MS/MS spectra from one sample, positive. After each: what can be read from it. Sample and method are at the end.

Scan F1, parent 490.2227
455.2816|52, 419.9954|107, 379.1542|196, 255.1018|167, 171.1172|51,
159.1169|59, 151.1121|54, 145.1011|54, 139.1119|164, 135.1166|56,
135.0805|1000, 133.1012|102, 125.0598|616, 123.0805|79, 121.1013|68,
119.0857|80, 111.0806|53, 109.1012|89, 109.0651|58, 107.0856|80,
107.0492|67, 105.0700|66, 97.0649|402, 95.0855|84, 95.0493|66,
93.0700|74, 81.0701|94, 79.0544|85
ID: Likely formula C29H28O6 ([M+NH4]+, ion C29H32NO6+). (p = 0.96). Elutes at 10.3 min.
Fragment ions: 379.1542 = C23H23O5+ | 255.1018 = C16H15O3+ | 171.1172 = C13H15+ | 159.1169 = C12H15+ | 151.1121 = C10H15O+ | 145.1011 = C11H13+ | 139.1119 = C9H15O+ | 135.1166 = C10H15+ | 135.0805 = C9H11O+ | 133.1012 = C10H13+ | 125.0598 = C7H9O2+ | 123.0805 = C8H11O+ | 121.1013 = C9H13+ | 119.0857 = C9H11+ | 111.0806 = C7H11O+ | 109.1012 = C8H13+ | 109.0651 = C7H9O+ | 107.0856 = C8H11+ | 107.0492 = C7H7O+ | 105.0700 = C8H9+ | 97.0649 = C6H9O+ | 95.0855 = C7H11+ | 95.0493 = C6H7O+ | 93.0700 = C7H9+ | 81.0701 = C6H9+ | 79.0544 = C6H7+

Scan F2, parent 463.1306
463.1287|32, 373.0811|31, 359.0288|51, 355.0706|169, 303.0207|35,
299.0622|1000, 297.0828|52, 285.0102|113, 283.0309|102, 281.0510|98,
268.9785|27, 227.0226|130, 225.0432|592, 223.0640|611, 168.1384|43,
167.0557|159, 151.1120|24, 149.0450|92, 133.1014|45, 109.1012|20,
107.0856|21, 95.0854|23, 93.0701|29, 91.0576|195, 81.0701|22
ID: The ion is C23H22F3N2O3S+. (p = 0.92). Elutes at 11.0 min.
Fragment ions: 463.1287 = C23H22F3N2O3S+ (precursor) | 355.0706 = C19H13F2N2OS+ | 299.0622 = C16H9F2N2O2+ | 168.1384 = C10H18NO+ | 91.0576 = C4H11S+

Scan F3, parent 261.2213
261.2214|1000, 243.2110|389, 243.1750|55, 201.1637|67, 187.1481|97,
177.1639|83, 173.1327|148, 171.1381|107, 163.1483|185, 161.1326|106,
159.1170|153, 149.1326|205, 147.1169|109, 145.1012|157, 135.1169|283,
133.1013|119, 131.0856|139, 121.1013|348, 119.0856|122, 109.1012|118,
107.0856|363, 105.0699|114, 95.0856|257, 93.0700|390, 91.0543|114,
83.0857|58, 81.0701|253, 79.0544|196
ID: The ion is C18H29O+. Class: Fatty Acyls. (p = 1.00). Elutes at 10.4 min.
Fragment ions: 261.2214 = C18H29O+ (precursor) | 243.2110 = C18H27+ loss of H2O | 201.1637 = C15H21+ loss of C3H8O | 187.1481 = C14H19+ loss of C4H10O | 177.1639 = C13H21+ loss of C5H8O | 173.1327 = C13H17+ loss of C5H12O | 163.1483 = C12H19+ loss of C6H10O | 161.1326 = C12H17+ | 159.1170 = C12H15+ | 149.1326 = C11H17+ | 147.1169 = C11H15+ | 145.1012 = C11H13+ | 135.1169 = C10H15+ | 133.1013 = C10H13+ | 131.0856 = C10H11+ | 121.1013 = C9H13+ | 119.0856 = C9H11+ | 109.1012 = C8H13+ | 107.0856 = C8H11+ | 105.0699 = C8H9+ | 95.0856 = C7H11+ | 93.0700 = C7H9+ | 91.0543 = C7H7+ | 83.0857 = C6H11+ | 81.0701 = C6H9+ | 79.0544 = C6H7+

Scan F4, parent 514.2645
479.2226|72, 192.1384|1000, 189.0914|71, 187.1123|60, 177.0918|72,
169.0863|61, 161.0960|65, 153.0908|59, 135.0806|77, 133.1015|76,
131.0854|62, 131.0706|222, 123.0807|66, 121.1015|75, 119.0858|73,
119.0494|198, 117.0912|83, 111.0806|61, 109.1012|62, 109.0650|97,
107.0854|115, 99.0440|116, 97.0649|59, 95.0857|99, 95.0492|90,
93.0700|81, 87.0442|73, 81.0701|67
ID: The ion is C25H40NO10+. (p = 0.95). Elutes at 7.9 min.
Fragment ions: 192.1384 = C12H18NO+ | 189.0914 = C12H13O2+ | 187.1123 = C13H15O+ | 177.0918 = C11H13O2+ | 169.0863 = C9H13O3+ | 161.0960 = C11H13O+ | 153.0908 = C9H13O2+ | 135.0806 = C9H11O+ | 133.1015 = C10H13+ | 131.0854 = C10H11+ | 131.0706 = C6H11O3+ | 123.0807 = C8H11O+ | 121.1015 = C9H13+ | 119.0858 = C9H11+ | 119.0494 = C8H7O+ | 117.0912 = C6H13O2+ | 111.0806 = C7H11O+ | 109.1012 = C8H13+ | 109.0650 = C7H9O+ | 107.0854 = C8H11+ | 99.0440 = C5H7O2+ | 97.0649 = C6H9O+ | 95.0857 = C7H11+ | 95.0492 = C6H7O+ | 93.0700 = C7H9+ | 87.0442 = C4H7O2+ | 81.0701 = C6H9+

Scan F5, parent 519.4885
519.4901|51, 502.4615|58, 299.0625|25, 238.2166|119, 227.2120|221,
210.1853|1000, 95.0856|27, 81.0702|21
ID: The ion is C33H63N2O2+. (p = 0.97). Elutes at 12.8 min.
Fragment ions: 519.4901 = C33H63N2O2+ (precursor) | 502.4615 = C33H60NO2+ loss of NH3 | 238.2166 = C15H28NO+ | 227.2120 = C13H27N2O+ | 210.1853 = C13H24NO+

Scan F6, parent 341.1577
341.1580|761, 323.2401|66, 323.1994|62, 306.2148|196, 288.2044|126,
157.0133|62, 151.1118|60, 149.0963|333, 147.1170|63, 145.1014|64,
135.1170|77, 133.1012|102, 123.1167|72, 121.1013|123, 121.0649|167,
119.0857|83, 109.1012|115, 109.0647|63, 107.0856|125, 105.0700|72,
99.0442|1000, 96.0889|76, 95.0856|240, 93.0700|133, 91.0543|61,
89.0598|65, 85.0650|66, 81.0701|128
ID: Likely formula C15H26O7 ([M+Na]+, ion C15H26NaO7+). Class: Carboxylic acids and derivatives. Another ion of the same compound would help confirm this. (p = 0.91). Elutes at 9.9 min.
Fragment ions: 341.1580 = C15H26NaO7+ (precursor) | 157.0133 = C6H5O5+ | 151.1118 = C10H15O+ | 149.0963 = C10H13O+ | 147.1170 = C11H15+ | 145.1014 = C11H13+ | 135.1170 = C10H15+ | 133.1012 = C10H13+ | 123.1167 = C9H15+ | 121.1013 = C9H13+ | 121.0649 = C8H9O+ | 119.0857 = C9H11+ | 109.1012 = C8H13+ | 109.0647 = C7H9O+ | 107.0856 = C8H11+ | 105.0700 = C8H9+ | 99.0442 = C5H7O2+ | 95.0856 = C7H11+ | 93.0700 = C7H9+ | 91.0543 = C7H7+ | 89.0598 = C4H9O2+ | 85.0650 = C5H9O+ | 81.0701 = C6H9+

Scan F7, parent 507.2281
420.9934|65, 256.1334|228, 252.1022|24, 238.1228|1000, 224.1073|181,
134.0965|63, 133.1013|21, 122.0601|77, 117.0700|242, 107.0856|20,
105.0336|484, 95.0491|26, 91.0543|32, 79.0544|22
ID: Likely formula C32H30N2O4 ([M+H]+, ion C32H31N2O4+). Class: Carboxylic acids and derivatives. (p = 1.00). Elutes at 10.2 min.
Structure candidates for C32H30N2O4 [M+H]+, most likely first: Asperphenamate, O=C(NC(COC(=O)C(Cc1ccccc1)NC(=O)c1ccccc1)Cc1ccccc1)c1ccccc1: 0.16 | something else: 0.84
Fragment ions: 256.1334 = C16H18NO2+ | 238.1228 = C16H16NO+ | 224.1073 = C15H14NO+ | 134.0965 = C9H12N+ | 122.0601 = C7H8NO+ | 117.0700 = C9H9+ | 105.0336 = C7H5O+

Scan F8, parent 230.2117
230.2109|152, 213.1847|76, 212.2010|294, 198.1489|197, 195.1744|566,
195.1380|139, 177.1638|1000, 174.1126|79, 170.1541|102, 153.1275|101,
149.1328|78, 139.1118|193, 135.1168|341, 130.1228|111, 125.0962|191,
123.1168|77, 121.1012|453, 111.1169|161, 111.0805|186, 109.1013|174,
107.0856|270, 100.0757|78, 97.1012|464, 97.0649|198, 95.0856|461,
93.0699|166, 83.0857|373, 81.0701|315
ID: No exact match. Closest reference: delta-Tridecalactone, CCCCCCCCC1CCCC(=O)O1 ([M+H]+ 213.1849), shifted by +17.0265 (+H3N). That gives C13H28NO2+. Suggests ammonia added, most simply the ammonium adduct of the same compound. The link is tentative. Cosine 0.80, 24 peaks. Elutes at 7.6 min.
Fragment ions: 230.2109 = C13H28NO2+ (precursor) | 213.1847 = C13H25O2+ loss of NH3 | 212.2010 = C13H26NO+ loss of H2O | 195.1744 = C13H23O+ loss of H2O + NH3 | 177.1638 = C13H21+ loss of 2 H2O + NH3 | 170.1541 = C10H20NO+ loss of C3H8O | 153.1275 = C10H17O+ loss of C3H11NO | 149.1328 = C11H17+ loss of C2H11NO2 | 135.1168 = C10H15+ loss of C3H13NO2 | 130.1228 = C7H16NO+ | 125.0962 = C8H13O+ | 123.1168 = C9H15+ | 121.1012 = C9H13+ | 111.1169 = C8H15+ | 109.1013 = C8H13+ | 107.0856 = C8H11+ | 97.1012 = C7H13+ | 95.0856 = C7H11+ | 93.0699 = C7H9+ | 83.0857 = C6H11+ | 81.0701 = C6H9+

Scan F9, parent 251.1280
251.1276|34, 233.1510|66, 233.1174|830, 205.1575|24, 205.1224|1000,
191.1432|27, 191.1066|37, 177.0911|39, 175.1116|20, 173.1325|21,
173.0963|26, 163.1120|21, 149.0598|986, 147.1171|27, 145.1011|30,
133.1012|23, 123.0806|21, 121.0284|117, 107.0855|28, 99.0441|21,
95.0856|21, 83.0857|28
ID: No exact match. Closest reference: 5-(3,4-Dihydroxybenzyl)-4,5-dihydrofuran-2(3H)-one, O=C1CCC(Cc2ccc(O)c(O)c2)O1 ([M+H]+ 209.0808), shifted by +42.0470 (+C3H6). So [M+H]+ of C14H18O4. Treat the relationship as a lead only. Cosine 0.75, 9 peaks. Elutes at 8.2 min.
Fragment ions: 251.1276 = C14H19O4+ (precursor) | 233.1174 = C14H17O3+ loss of H2O | 205.1224 = C13H17O2+ loss of CH2O2 | 191.1066 = C12H15O2+ loss of C2H4O2 | 163.1120 = C11H15O+ loss of C3H4O3 | 149.0598 = C9H9O2+ | 147.1171 = C11H15+ | 145.1011 = C11H13+

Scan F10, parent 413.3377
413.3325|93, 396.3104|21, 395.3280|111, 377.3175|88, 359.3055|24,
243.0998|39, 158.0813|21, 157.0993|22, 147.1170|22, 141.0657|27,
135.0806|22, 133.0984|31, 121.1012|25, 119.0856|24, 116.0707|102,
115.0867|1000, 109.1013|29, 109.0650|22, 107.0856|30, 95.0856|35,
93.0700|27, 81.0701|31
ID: Likely formula C23H44N2O4 ([M+H]+, ion C23H45N2O4+). Class: Carboxylic acids and derivatives. (p = 0.98). Elutes at 9.5 min.
Fragment ions: 395.3280 = C23H43N2O3+ loss of H2O | 377.3175 = C23H41N2O2+ loss of 2 H2O | 116.0707 = C5H10NO2+ | 115.0867 = C5H11N2O+

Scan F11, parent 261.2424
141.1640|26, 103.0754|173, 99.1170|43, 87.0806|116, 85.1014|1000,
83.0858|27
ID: Likely formula C15H32O3 ([M+H]+, ion C15H33O3+). (p = 0.89). Elutes at 10.7 min.
Structure candidates for C15H32O3 [M+H]+, most likely first: CCCCCCCCCCOCCOCC(C)O (in silico): 0.12 | something else: 0.88
Fragment ions: 103.0754 = C5H11O2+ | 99.1170 = C7H15+ | 87.0806 = C5H11O+ | 85.1014 = C6H13+

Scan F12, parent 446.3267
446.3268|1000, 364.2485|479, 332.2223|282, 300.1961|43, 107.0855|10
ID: The ion is C27H44NO4+. (p = 0.97). Elutes at 9.3 min.
Fragment ions: 446.3268 = C27H44NO4+ (precursor) | 364.2485 = C21H34NO4+ loss of C6H10 | 332.2223 = C20H30NO3+ | 300.1961 = C19H26NO2+

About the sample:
Source given for the study: environmental samples
Mass spectrometer: Q Exactive
Study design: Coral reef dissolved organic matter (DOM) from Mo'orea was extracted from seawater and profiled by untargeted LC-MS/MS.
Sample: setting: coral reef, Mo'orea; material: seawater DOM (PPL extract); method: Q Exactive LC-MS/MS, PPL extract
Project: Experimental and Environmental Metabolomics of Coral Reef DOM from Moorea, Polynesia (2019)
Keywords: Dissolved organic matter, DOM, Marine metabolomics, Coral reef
